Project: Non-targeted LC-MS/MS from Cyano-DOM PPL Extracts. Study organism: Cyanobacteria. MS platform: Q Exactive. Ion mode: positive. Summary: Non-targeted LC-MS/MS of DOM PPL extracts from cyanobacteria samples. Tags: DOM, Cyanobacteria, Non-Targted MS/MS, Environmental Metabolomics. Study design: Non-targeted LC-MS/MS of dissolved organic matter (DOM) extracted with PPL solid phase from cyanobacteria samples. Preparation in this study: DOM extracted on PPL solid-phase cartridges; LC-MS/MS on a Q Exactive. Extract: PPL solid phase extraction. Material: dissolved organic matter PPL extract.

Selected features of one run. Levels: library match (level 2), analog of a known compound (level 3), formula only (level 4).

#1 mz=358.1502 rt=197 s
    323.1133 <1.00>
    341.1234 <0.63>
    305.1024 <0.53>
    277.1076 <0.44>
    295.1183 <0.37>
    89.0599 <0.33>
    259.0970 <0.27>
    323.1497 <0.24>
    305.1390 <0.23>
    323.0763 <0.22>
C16H24NO8+; most likely C16H20O8 as [M+NH4]+. No structure assigned. Confidence 0.98.
Peaks:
- 89.0599 = C4H9O2+
- 259.0970 = C15H15O4+ (CH9NO4 lost)
- 277.1076 = C15H17O5+ (CH7NO3 lost)
- 295.1183 = C15H19O6+ (CH5NO2 lost)
- 305.1024 = C16H17O6+ (2 H2O + NH3 lost)
- 323.1133 = C16H19O7+ (H2O + NH3 lost)
- 341.1234 = C16H21O8+ (NH3 lost)

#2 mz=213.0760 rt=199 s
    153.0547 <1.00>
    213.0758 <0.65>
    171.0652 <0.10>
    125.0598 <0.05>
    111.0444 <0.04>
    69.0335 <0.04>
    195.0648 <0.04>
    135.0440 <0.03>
C10H13O5+; most likely C10H12O5 as [M+H]+. No structure assigned. Confidence 0.96.
Possible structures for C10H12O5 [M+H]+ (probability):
- Asperlin, CC(=O)OC1C=CC(=O)OC1C1OC1C, p=36%
- (5-oxo-4,10-dioxatricyclo[5.2.1.02,6]decan-8-yl) acetate, CC(=O)OC1CC2OC1C1C(=O)OCC21, p=4%
- CC(=O)OC1CC2OC(=O)CC2C1C=O, p=3%
- not listed, p=57%
Peaks:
- 125.0598 = C7H9O2+ (C3H4O3 lost)
- 153.0547 = C8H9O3+ (C2H4O2 lost)
- 171.0652 = C8H11O4+ (C2H2O lost)
- 213.0758 = C10H13O5+ (precursor)

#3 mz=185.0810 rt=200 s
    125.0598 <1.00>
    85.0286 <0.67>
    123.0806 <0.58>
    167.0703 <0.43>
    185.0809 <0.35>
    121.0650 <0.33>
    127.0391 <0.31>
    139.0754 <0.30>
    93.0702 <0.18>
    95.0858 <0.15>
The ion is C9H13O4+. Confidence 0.98.
Peaks:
- 85.0286 = C4H5O2+
- 93.0702 = C7H9+ (C2H4O4 lost)
- 95.0858 = C7H11+ (C2H2O4 lost)
- 121.0650 = C8H9O+ (CH2O2 + H2O lost)
- 123.0806 = C8H11O+ (CH2O3 lost)
- 125.0598 = C7H9O2+ (C2H4O2 lost)
- 127.0391 = C6H7O3+ (C3H6O lost)
- 139.0754 = C8H11O2+ (CH2O2 lost)
- 167.0703 = C9H11O3+ (H2O lost)
- 185.0809 = C9H13O4+ (precursor)

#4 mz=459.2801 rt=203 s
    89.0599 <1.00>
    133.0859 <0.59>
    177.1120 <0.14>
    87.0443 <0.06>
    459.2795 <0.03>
decaethylene glycol, OCCOCCOCCOCCOCCOCCOCCOCCOCCOCCO; C20H42O11, [M+H]+. No standard was run. Confidence 0.92.
Possible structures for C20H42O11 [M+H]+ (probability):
- decaethylene glycol, OCCOCCOCCOCCOCCOCCOCCOCCOCCOCCO, p=92%
- not listed, p=8%
Peaks:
- 87.0443 = C4H7O2+
- 89.0599 = C4H9O2+
- 133.0859 = C6H13O3+
- 177.1120 = C8H17O4+
- 459.2795 = C20H43O11+ (precursor)

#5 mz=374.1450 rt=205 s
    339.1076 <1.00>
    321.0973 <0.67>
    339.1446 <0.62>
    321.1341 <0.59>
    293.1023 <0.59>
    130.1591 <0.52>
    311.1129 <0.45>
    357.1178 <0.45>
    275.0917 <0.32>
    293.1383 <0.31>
The ion is C16H24NO9+. Confidence 1.00.
Peaks:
- 275.0917 = C15H15O5+ (CH9NO4 lost)
- 293.1023 = C15H17O6+ (CH7NO3 lost)
- 311.1129 = C15H19O7+ (CH5NO2 lost)
- 321.0973 = C16H17O7+ (2 H2O + NH3 lost)
- 339.1076 = C16H19O8+ (H2O + NH3 lost)
- 357.1178 = C16H21O9+ (NH3 lost)

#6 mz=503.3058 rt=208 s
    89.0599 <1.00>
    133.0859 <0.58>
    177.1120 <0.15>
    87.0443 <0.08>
Putatively undecaethylene glycol (C22H46O12, [M+H]+): OCCOCCOCCOCCOCCOCCOCCOCCOCCOCCOCCO.
Peaks:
- 87.0443 = C4H7O2+
- 89.0599 = C4H9O2+
- 133.0859 = C6H13O3+
- 177.1120 = C8H17O4+

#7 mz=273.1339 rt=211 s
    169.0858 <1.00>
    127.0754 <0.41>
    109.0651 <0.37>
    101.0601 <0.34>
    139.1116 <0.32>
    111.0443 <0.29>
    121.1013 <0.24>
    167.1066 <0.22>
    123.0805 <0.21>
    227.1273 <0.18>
C13H21O6+; most likely C13H20O6 as [M+H]+. No structure assigned. Confidence 0.90.
Peaks:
- 101.0601 = C5H9O2+
- 109.0651 = C7H9O+
- 111.0443 = C6H7O2+
- 121.1013 = C9H13+
- 123.0805 = C8H11O+
- 127.0754 = C7H11O2+
- 139.1116 = C9H15O+
- 167.1066 = C10H15O2+
- 169.0858 = C9H13O3+
- 227.1273 = C12H19O4+ (CH2O2 lost)

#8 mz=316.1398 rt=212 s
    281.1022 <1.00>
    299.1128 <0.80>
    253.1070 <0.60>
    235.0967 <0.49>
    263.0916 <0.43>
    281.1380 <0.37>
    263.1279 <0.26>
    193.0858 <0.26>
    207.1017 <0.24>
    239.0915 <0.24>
The ion is C14H22NO7+. Confidence 1.00.
Peaks:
- 193.0858 = C11H13O3+
- 207.1017 = C12H15O3+
- 235.0967 = C13H15O4+ (CH7NO3 lost)
- 239.0915 = C12H15O5+ (C2H7NO2 lost)
- 253.1070 = C13H17O5+ (CH5NO2 lost)
- 263.0916 = C14H15O5+ (2 H2O + NH3 lost)
- 281.1022 = C14H17O6+ (H2O + NH3 lost)
- 299.1128 = C14H19O7+ (NH3 lost)

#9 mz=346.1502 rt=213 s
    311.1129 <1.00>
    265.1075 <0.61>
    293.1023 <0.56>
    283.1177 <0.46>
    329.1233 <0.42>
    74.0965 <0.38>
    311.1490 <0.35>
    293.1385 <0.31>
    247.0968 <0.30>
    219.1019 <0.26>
The ion is C15H24NO8+. Confidence 1.00.
Peaks:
- 219.1019 = C13H15O3+
- 247.0968 = C14H15O4+ (CH9NO4 lost)
- 265.1075 = C14H17O5+ (CH7NO3 lost)
- 283.1177 = C14H19O6+ (CH5NO2 lost)
- 293.1023 = C15H17O6+ (2 H2O + NH3 lost)
- 311.1129 = C15H19O7+ (H2O + NH3 lost)
- 329.1233 = C15H21O8+ (NH3 lost)

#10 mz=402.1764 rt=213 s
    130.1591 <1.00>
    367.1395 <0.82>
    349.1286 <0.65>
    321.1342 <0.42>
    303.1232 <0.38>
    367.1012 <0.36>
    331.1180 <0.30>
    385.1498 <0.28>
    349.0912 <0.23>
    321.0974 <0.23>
The ion is C18H28NO9+. Confidence 0.99.
Peaks:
- 303.1232 = C17H19O5+ (CH9NO4 lost)
- 321.0974 = C16H17O7+ (C2H11NO2 lost)
- 321.1342 = C17H21O6+ (CH7NO3 lost)
- 331.1180 = C18H19O6+ (H9NO3 lost)
- 349.1286 = C18H21O7+ (2 H2O + NH3 lost)
- 367.1395 = C18H23O8+ (H2O + NH3 lost)
- 385.1498 = C18H25O9+ (NH3 lost)

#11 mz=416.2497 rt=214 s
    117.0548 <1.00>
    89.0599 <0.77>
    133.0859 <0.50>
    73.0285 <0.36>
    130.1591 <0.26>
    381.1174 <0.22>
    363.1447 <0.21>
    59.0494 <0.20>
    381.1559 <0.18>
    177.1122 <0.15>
The ion is C17H38NO10+. Confidence 1.00.
Peaks:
- 59.0494 = C3H7O+
- 73.0285 = C3H5O2+
- 89.0599 = C4H9O2+
- 117.0548 = C5H9O3+
- 133.0859 = C6H13O3+
- 177.1122 = C8H17O4+

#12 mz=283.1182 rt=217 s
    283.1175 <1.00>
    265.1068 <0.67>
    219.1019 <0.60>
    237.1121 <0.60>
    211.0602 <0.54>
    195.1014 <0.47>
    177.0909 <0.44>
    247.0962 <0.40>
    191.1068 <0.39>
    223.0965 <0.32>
The ion is C14H19O6+. Confidence 0.99.
Peaks:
- 177.0909 = C11H13O2+
- 191.1068 = C12H15O2+ (C2H4O4 lost)
- 195.1014 = C11H15O3+ (C3H4O3 lost)
- 211.0602 = C10H11O5+ (C4H8O lost)
- 219.1019 = C13H15O3+ (CH2O2 + H2O lost)
- 223.0965 = C12H15O4+ (C2H4O2 lost)
- 237.1121 = C13H17O4+ (CH2O2 lost)
- 247.0962 = C14H15O4+ (2 H2O lost)
- 265.1068 = C14H17O5+ (H2O lost)
- 283.1175 = C14H19O6+ (precursor)

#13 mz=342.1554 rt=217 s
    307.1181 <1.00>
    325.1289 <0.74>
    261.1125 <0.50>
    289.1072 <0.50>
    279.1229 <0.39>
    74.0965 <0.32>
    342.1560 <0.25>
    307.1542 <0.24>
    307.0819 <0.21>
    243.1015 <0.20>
The ion is C16H24NO7+. Confidence 1.00.
Peaks:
- 243.1015 = C15H15O3+ (CH9NO4 lost)
- 261.1125 = C15H17O4+ (CH7NO3 lost)
- 279.1229 = C15H19O5+ (CH5NO2 lost)
- 289.1072 = C16H17O5+ (2 H2O + NH3 lost)
- 307.1181 = C16H19O6+ (H2O + NH3 lost)
- 325.1289 = C16H21O7+ (NH3 lost)
- 342.1560 = C16H24NO7+ (precursor)

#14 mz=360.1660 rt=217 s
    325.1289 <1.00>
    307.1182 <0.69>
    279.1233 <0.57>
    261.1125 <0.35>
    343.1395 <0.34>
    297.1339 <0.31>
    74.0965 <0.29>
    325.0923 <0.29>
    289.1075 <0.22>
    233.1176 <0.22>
The ion is C16H26NO8+. Confidence 1.00.
Peaks:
- 233.1176 = C14H17O3+
- 261.1125 = C15H17O4+ (CH9NO4 lost)
- 279.1233 = C15H19O5+ (CH7NO3 lost)
- 289.1075 = C16H17O5+ (H9NO3 lost)
- 297.1339 = C15H21O6+ (CH5NO2 lost)
- 307.1182 = C16H19O6+ (2 H2O + NH3 lost)
- 325.1289 = C16H21O7+ (H2O + NH3 lost)
- 343.1395 = C16H23O8+ (NH3 lost)

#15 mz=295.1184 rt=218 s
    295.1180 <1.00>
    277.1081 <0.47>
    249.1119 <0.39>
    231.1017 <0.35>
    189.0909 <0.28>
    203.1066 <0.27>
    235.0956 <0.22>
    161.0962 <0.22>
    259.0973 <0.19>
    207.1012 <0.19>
The ion is C15H19O6+. Confidence 0.99.
Peaks:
- 161.0962 = C11H13O+
- 189.0909 = C12H13O2+
- 203.1066 = C13H15O2+ (C2H4O4 lost)
- 207.1012 = C12H15O3+ (C3H4O3 lost)
- 231.1017 = C14H15O3+ (CH2O2 + H2O lost)
- 235.0956 = C13H15O4+ (C2H4O2 lost)
- 249.1119 = C14H17O4+ (CH2O2 lost)
- 259.0973 = C15H15O4+ (2 H2O lost)
- 277.1081 = C15H17O5+ (H2O lost)
- 295.1180 = C15H19O6+ (precursor)

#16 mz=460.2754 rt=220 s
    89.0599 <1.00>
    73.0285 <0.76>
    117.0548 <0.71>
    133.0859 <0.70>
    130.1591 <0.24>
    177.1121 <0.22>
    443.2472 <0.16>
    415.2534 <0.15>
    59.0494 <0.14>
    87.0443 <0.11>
The ion is C19H42NO11+. Confidence 0.99.
Peaks:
- 59.0494 = C3H7O+
- 73.0285 = C3H5O2+
- 87.0443 = C4H7O2+
- 89.0599 = C4H9O2+
- 117.0548 = C5H9O3+
- 133.0859 = C6H13O3+
- 177.1121 = C8H17O4+
- 415.2534 = C18H39O10+ (CH3NO lost)
- 443.2472 = C19H39O11+ (NH3 lost)

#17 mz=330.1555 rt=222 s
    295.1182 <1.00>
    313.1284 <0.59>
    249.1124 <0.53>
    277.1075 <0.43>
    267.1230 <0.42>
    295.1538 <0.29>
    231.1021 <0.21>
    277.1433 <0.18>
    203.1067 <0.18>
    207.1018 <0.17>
C15H24NO7+; most likely C15H20O7 as [M+NH4]+. No structure assigned. Confidence 0.98.
Peaks:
- 203.1067 = C13H15O2+
- 207.1018 = C12H15O3+
- 231.1021 = C14H15O3+ (CH9NO4 lost)
- 249.1124 = C14H17O4+ (CH7NO3 lost)
- 267.1230 = C14H19O5+ (CH5NO2 lost)
- 277.1075 = C15H17O5+ (2 H2O + NH3 lost)
- 295.1182 = C15H19O6+ (H2O + NH3 lost)
- 313.1284 = C15H21O7+ (NH3 lost)

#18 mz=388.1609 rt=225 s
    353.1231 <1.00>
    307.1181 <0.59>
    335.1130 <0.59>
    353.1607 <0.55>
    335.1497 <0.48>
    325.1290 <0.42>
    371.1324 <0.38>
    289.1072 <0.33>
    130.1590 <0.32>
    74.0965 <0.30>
The ion is C17H26NO9+. Confidence 1.00.
Peaks:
- 289.1072 = C16H17O5+ (CH9NO4 lost)
- 307.1181 = C16H19O6+ (CH7NO3 lost)
- 325.1290 = C16H21O7+ (CH5NO2 lost)
- 335.1130 = C17H19O7+ (2 H2O + NH3 lost)
- 353.1231 = C17H21O8+ (H2O + NH3 lost)
- 371.1324 = C17H23O9+ (NH3 lost)

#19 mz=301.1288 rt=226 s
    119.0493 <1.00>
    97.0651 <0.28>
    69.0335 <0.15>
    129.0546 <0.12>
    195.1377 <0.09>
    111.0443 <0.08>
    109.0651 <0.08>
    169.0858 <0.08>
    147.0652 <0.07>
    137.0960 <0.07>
The ion is C14H21O7+. Confidence 1.00.
Peaks:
- 69.0335 = C4H5O+
- 97.0651 = C6H9O+
- 109.0651 = C7H9O+
- 111.0443 = C6H7O2+
- 119.0493 = C8H7O+
- 129.0546 = C6H9O3+
- 137.0960 = C9H13O+
- 147.0652 = C6H11O4+
- 169.0858 = C9H13O3+
- 195.1377 = C12H19O2+

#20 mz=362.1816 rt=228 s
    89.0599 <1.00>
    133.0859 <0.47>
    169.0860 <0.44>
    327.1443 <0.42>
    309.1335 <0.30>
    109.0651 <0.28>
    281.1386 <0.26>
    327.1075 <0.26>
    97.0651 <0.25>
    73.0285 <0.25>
C16H28NO8+; most likely C16H24O8 as [M+NH4]+. No structure assigned. Confidence 0.91.
Peaks:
- 73.0285 = C3H5O2+
- 89.0599 = C4H9O2+
- 97.0651 = C6H9O+
- 109.0651 = C7H9O+
- 133.0859 = C6H13O3+
- 169.0860 = C9H13O3+
- 281.1386 = C15H21O5+ (CH7NO3 lost)
- 309.1335 = C16H21O6+ (2 H2O + NH3 lost)
- 327.1443 = C16H23O7+ (H2O + NH3 lost)
